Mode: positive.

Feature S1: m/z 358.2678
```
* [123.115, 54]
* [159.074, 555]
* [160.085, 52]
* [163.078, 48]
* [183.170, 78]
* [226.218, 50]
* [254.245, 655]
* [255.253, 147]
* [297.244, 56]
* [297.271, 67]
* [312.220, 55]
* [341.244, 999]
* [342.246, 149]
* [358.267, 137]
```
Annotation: Ion C18H36N3O4+, likely [M+H]+ of C18H35N3O4; structure open. Observed at 4.9 min.
Peaks: 123.115: C9H15+; 226.218: C14H28NO+ loss of C4H8N2O3; 254.245: C16H32NO+ loss of C2H4N2O3; 341.244: C18H33N2O4+ loss of NH3; 358.267: C18H36N3O4+ precursor
Structure candidates for C18H35N3O4 [M+H]+, most likely first: 0.12 Citrulline-C12:0, CCCCCCCCCCCC(=O)NC(CCCNC(N)=O)C(=O)O (in silico); 0.88 none of these

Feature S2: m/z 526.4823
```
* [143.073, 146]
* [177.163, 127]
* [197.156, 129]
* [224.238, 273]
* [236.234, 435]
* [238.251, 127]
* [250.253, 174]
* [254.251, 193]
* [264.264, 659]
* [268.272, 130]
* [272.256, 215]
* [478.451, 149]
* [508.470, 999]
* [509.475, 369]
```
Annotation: Ion formula C32H64NO4+; adduct and structure open. Observed at 9.1 min.
Peaks: 177.163: C13H21+; 224.238: C15H30N+; 238.251: C16H32N+; 250.253: C17H32N+; 272.256: C16H34NO2+; 508.470: C32H62NO3+ loss of H2O

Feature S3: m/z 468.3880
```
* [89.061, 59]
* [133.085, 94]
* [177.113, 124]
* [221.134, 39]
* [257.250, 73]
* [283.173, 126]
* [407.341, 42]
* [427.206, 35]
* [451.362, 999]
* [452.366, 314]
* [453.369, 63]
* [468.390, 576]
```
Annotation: Ion formula C24H54NO7+; adduct and structure open. This ion alone may not settle the call. Observed at 6.7 min.
Peaks: 283.173: C12H27O7+ loss of C12H27N; 451.362: C24H51O7+ loss of NH3; 468.390: C24H54NO7+ precursor

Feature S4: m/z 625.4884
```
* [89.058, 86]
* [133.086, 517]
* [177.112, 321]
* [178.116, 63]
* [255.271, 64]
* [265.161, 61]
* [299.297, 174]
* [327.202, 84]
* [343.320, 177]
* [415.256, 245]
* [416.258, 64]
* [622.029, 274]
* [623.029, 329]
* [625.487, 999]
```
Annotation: Ion C33H69O10+, likely [M+H]+ of C33H68O10; structure open. Likely class: Organooxygen compounds. Observed at 7.7 min.
Peaks: 89.058: C4H9O2+; 133.086: C6H13O3+; 177.112: C8H17O4+; 327.202: C14H31O8+; 343.320: C21H43O3+; 415.256: C18H39O10+; 625.487: C33H69O10+ precursor
Structure candidates for C33H68O10 [M+H]+, most likely first: 0.34 CCCCCCCCCCCCCCCOCCOCCOCCOCCOCCOCCOCCOCCOCCO; 0.66 none of these

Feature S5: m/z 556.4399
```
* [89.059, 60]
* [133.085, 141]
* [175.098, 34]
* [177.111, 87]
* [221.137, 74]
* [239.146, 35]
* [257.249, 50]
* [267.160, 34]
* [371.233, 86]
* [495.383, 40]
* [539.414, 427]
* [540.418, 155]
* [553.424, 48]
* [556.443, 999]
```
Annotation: Ion C28H62NO9+, likely [M+NH4]+ of C28H58O9; structure open. Likely class: Organooxygen compounds. Observed at 6.7 min.
Peaks: 89.059: C4H9O2+; 133.085: C6H13O3+; 175.098: C8H15O4+; 177.111: C8H17O4+; 221.137: C10H21O5+; 257.249: C16H33O2+; 267.160: C15H23O4+; 539.414: C28H59O9+ loss of NH3; 556.443: C28H62NO9+ precursor
Structure candidates for C28H58O9 [M+NH4]+, most likely first: 0.46 Octaethylene glycol monododecyl ether, CCCCCCCCCCCCOCCOCCOCCOCCOCCOCCOCCOCCO; 0.54 none of these

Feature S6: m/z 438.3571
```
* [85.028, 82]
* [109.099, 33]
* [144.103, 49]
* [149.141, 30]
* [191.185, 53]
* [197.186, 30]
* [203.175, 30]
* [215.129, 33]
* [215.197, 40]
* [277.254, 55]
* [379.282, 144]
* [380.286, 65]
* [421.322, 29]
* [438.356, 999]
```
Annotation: [M+H]+ of CAR 19:2, C26H47NO4 (rule-based lipid annotation). The chain is known only by its carbons and double bonds. Observed at 6.5 min.
Peaks: 85.028: C4H5O2+; 277.254: C19H33O+ loss of C7H15NO3; 379.282: C23H39O4+ loss of C3H9N; 438.356: C26H48NO4+ precursor

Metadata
Species: Homo sapiens
MS platform: maXis
Preparation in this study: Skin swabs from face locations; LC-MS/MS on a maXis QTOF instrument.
Treatment: no cleanser (washout, water only)
Material: facial skin swab
Time: end of washout, week 4
Dataset: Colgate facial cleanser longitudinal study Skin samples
Tags: Facial cleanser, skin, temporal
